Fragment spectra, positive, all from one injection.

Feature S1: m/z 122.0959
abundant: m/z 105.070 [C8H9+ loss of NH3]; 122.096 [C8H12N+ precursor]
less abundant: m/z 106.078
Which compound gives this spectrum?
Ion formula C8H12N+; adduct and structure open. Retention 57 s.

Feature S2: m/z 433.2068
abundant: m/z 188.070 [C11H10NO2+]; 205.095; 206.098
less abundant: m/z 146.064; 148.059; 159.091 [C10H11N2+]; 160.072 [C5H10N3O3+]; 189.077; 231.172; 431.209
Annotation?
Ion C21H29N4O6+, likely [M+H]+ of C21H28N4O6; structure open. Retention 76 s.

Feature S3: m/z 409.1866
abundant: m/z 188.069; 205.094 [C6H13N4O4+]
less abundant: m/z 183.099; 189.076 [C9H9N4O+]; 208.107 [C10H14N3O2+]; 311.183; 315.185; 321.203; 329.061; 391.332
Best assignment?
Ion formula C22H25N4O4+; adduct and structure open. Retention 85 s.

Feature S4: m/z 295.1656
abundant: m/z 136.076 [C8H10NO+ loss of C7H13NO3]; 295.166 [C15H23N2O4+ precursor]
less abundant: m/z 109.102 [C8H13+ loss of C7H10N2O4]; 120.084; 121.060 [C3H9N2O3+ loss of C12H14O]; 137.078; 147.040 [C4H7N2O4+ loss of C11H16]; 167.146; 237.220
low abundance: m/z 143.080
Best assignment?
Ion C15H23N2O4+, likely [M+H]+ of C15H22N2O4; structure open. Retention 129 s.

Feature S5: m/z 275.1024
abundant: m/z 159.092 [C10H11N2+ loss of C4H4O4]; 202.086 [C12H12NO2+ loss of C2H3NO2]; 275.104 [C14H15N2O4+ precursor]
less abundant: m/z 130.065 [C9H8N+ loss of C5H7NO4]; 160.094; 184.075 [C12H10NO+ loss of C2H5NO3]; 203.087; 231.114 [C13H15N2O2+ loss of CO2]; 258.081
low abundance: m/z 229.095 [C13H13N2O2+ loss of CH2O2]
What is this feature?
The ion is best explained as C14H15N2O4+. Retention 145 s.

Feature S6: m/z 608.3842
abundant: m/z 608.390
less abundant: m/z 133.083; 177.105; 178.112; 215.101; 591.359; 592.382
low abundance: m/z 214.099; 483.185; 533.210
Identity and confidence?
Unassigned. Retention 175 s.

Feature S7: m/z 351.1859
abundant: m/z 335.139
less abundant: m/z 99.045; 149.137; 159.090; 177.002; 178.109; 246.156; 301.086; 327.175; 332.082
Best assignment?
No confident match or formula. Retention 179 s.

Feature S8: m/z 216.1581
abundant: m/z 170.117 [C9H16NO2+ loss of C2H6O]; 216.159 [C11H22NO3+ precursor]
less abundant: m/z 186.043; 199.130
low abundance: m/z 125.098
Which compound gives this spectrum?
Ion C11H22NO3+, likely [M+H]+ of C11H21NO3; structure open. Retention 220 s.
Ranked candidates for C11H21NO3 [M+H]+: Ethyl 3-(N-butylacetamido)propionate, CCCCN(CCC(=O)OCC)C(C)=O: 0.37; something else: 0.63

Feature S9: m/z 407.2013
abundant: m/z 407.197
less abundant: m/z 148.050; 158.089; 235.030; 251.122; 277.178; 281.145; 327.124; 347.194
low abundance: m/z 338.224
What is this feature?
No confident match or formula. Retention 223 s.

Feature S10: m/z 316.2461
abundant: m/z 316.249 [C17H34NO4+ precursor]
less abundant: m/z 85.029 [C4H5O2+]; 149.058; 257.177
low abundance: m/z 144.102 [C7H14NO2+ loss of C10H20O2]; 159.079 [C11H11O+ loss of C6H23NO3]; 199.164; 207.195; 212.206; 286.107
Best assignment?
Level 3: CAR 10:0 | C17H33NO4 | [M+H]+. Retention 265 s.

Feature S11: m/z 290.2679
abundant: m/z 290.268 [C16H36NO3+ precursor]
less abundant: m/z 254.248 [C16H32NO+ loss of 2 H2O]; 272.257 [C16H34NO2+ loss of H2O]
low abundance: m/z 224.236 [C15H30N+ loss of CH6O3]; 236.237 [C16H30N+ loss of 3 H2O]; 237.218; 237.244; 242.246 [C15H32NO+ loss of CH4O2]; 255.248; 273.261
Best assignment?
Ion C16H36NO3+, likely [M+H]+ of C16H35NO3; structure open. Retention 287 s.

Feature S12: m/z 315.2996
abundant: m/z 254.247 [C16H32NO+ loss of C2H7NO]; 315.300 [C18H39N2O2+ precursor]
less abundant: m/z 255.250; 298.271 [C18H36NO2+ loss of NH3]
low abundance: m/z 299.277
What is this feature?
Ion C18H39N2O2+, likely [M+H]+ of C18H38N2O2; structure open. Retention 310 s.
Ranked candidates for C18H38N2O2 [M+H]+: N-[2-(2-hydroxyethylamino)ethyl]tetradecanamide, CCCCCCCCCCCCCC(=O)NCCNCCO: 0.30; N-(2-aminoethyl)-N-(2-hydroxyethyl)tetradecanamide, CCCCCCCCCCCCCC(=O)N(CCN)CCO: 0.07; something else: 0.63

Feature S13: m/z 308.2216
abundant: m/z 137.059 [C8H9O2+ loss of C10H21NO]; 291.193 [C18H27O3+ loss of NH3]
less abundant: m/z 125.136; 141.163 [C10H21+ loss of C8H9NO3]; 193.113; 284.292; 291.162; 303.175; 306.257; 308.225
Annotation?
Ion formula C18H30NO3+; adduct and structure open. Retention 322 s.

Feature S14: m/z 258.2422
abundant: m/z 258.243 [C15H32NO2+ precursor]
less abundant: m/z 240.233 [C15H30NO+ loss of H2O]; 241.215 [C15H29O2+ loss of NH3]
low abundance: m/z 76.076 [C3H10NO+ loss of C12H22O]; 143.109; 179.176; 239.176; 239.199; 241.244; 256.226
What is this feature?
Ion C15H32NO2+, likely [M+H]+ of C15H31NO2; structure open. Retention 333 s.
Ranked candidates for C15H31NO2 [M+H]+: NAE 13:0, CCCCCCCCCCCCC(=O)NCCO: 0.35; Lauric isopropanolamide, CCCCCCCCCCCC(=O)NCC(C)O: 0.08; something else: 0.57

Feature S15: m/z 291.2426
abundant: m/z 291.243 [C18H31N2O+ precursor]
less abundant: m/z 141.103 [C7H13N2O+ loss of C11H18]; 231.210 [C17H27+ loss of CH4N2O]
low abundance: m/z 87.055 [C3H7N2O+]; 98.097 [C6H12N+ loss of C12H19NO]; 121.101 [C9H13+ loss of C9H18N2O]; 135.116 [C10H15+ loss of C8H16N2O]; 149.133 [C11H17+ loss of C7H14N2O]; 175.149 [C13H19+ loss of C5H12N2O]; 248.237 [C17H30N+ loss of HNCO]
What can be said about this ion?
Ion C18H31N2O+, likely [M+H]+ of C18H30N2O; structure open. Retention 342 s.

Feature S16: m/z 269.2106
abundant: m/z 251.200 [C16H27O2+ loss of H2O]; 269.211 [C16H29O3+ precursor]
less abundant: m/z 93.070 [C7H9+ loss of C9H20O3]; 99.076; 105.069 [C8H9+ loss of C8H20O3]; 137.098; 167.147; 233.188 [C16H25O+ loss of 2 H2O]; 247.225; 252.205
What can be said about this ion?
Ion formula C16H29O3+; adduct and structure open. Retention 344 s.

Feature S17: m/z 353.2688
abundant: m/z 261.221 [C18H29O+ loss of C3H8O3]
less abundant: m/z 219.209 [C16H27+ loss of C5H10O4]; 243.211 [C18H27+ loss of C3H10O4]; 262.225; 353.267 [C21H37O4+ precursor]
low abundance: m/z 121.098; 129.057; 220.218; 244.214; 335.261
Best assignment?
Ion C21H37O4+, likely [M+H]+ of C21H36O4; structure open. Retention 361 s.

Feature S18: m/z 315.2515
abundant: m/z 205.195 [C15H25+ loss of C3H10O4]; 223.204 [C15H27O+ loss of C3H8O3]; 297.241 [C18H33O3+ loss of H2O]; 315.252 [C18H35O4+ precursor]
less abundant: m/z 109.101 [C8H13+]; 121.101 [C9H13+ loss of C9H22O4]; 123.117 [C9H15+ loss of C9H20O4]; 135.116 [C10H15+ loss of C8H20O4]; 224.209; 241.212
Best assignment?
Ion formula C18H35O4+; adduct and structure open. Retention 386 s.

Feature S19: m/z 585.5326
abundant: m/z 304.260 [C18H35NNaO+]
less abundant: m/z 305.262
low abundance: m/z 282.280; 301.213; 583.385
Annotation?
Ion formula C36H70N2NaO2+; adduct and structure open. Retention 438 s.

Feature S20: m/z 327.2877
abundant: m/z 245.224 [C18H29+ loss of C2H10O3]; 263.235 [C18H31O+ loss of C2H8O2]; 309.279 [C20H37O2+ loss of H2O]
less abundant: m/z 109.101 [C8H13+]; 119.087; 133.101 [C10H13+ loss of C10H26O3]; 175.147 [C13H19+ loss of C7H20O3]; 246.223; 264.241; 279.228
Best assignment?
Ion formula C20H39O3+; adduct and structure open. Likely class: Fatty Acyls. Retention 456 s.

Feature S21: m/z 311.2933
abundant: m/z 271.263 [C17H35O2+ loss of C3H4]
less abundant: m/z 95.084; 153.164 [C11H21+ loss of C9H18O2]; 235.241 [C17H31+ loss of C3H8O2]; 253.249; 272.267; 289.272; 311.291 [C20H39O2+ precursor]
low abundance: m/z 165.164 [C12H21+ loss of C8H18O2]; 265.260
What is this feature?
Ion formula C20H39O2+; adduct and structure open. Retention 470 s.
Ranked candidates for C20H38O2 [M+H]+: oleyl acetate, CCCCCCCCC=CCCCCCCCCOC(C)=O: 0.11; Vaccenyl acetate, CCCCCCC=CCCCCCCCCCCOC(C)=O: 0.07; cyclopropyl 3-hexylundecanoate, CCCCCCCCC(CCCCCC)CC(=O)OC1CC1: 0.07; something else: 0.75

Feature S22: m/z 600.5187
abundant: m/z 582.512 [C35H68NO5+ loss of H2O]
less abundant: m/z 248.237 [C17H30N+]; 263.235 [C18H31O+]; 280.264 [C18H34NO+]; 284.254; 326.269 [C19H36NO3+]; 327.278; 547.493 [C32H67O6+ loss of C3H3N]; 564.499 [C35H66NO4+ loss of 2 H2O]; 583.504
Identity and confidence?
Tentative composition C35H70NO6+. Retention 489 s.

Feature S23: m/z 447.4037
abundant: m/z 195.123 [C8H19O5+]; 447.404 [C26H55O5+ precursor]
less abundant: m/z 127.147 [C9H19+]; 133.086; 177.111
low abundance: m/z 89.061; 117.086; 167.068; 267.153; 445.222
Which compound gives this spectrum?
Ion C26H55O5+, likely [M+H]+ of C26H54O5; structure open. Retention 519 s.
Ranked candidates for C26H54O5 [M+H]+: 2-[2-[2-(2-octadecoxyethoxy)ethoxy]ethoxy]ethanol, CCCCCCCCCCCCCCCCCCOCCOCCOCCOCCO: 0.38; 1-[2-[2-[2-(2-hexoxyethoxy)ethoxy]ethoxy]ethoxy]dodecane, CCCCCCCCCCCCOCCOCCOCCOCCOCCCCCC: 0.04; 1-[2-[2-[2-(2-octoxyethoxy)ethoxy]ethoxy]ethoxy]decane, CCCCCCCCCCOCCOCCOCCOCCOCCCCCCCC: 0.04; 1-[2-[2-[2-(2-pentoxyethoxy)ethoxy]ethoxy]ethoxy]tridecane, CCCCCCCCCCCCCOCCOCCOCCOCCOCCCCC: 0.03; something else: 0.51

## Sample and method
Organism: Homo sapiens
Instrument: maXis
Preparation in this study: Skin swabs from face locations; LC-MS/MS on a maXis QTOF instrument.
Time: day 14, 88 hours after use
Material: facial skin swab
Treatment: Colgate facial cleanser
Title: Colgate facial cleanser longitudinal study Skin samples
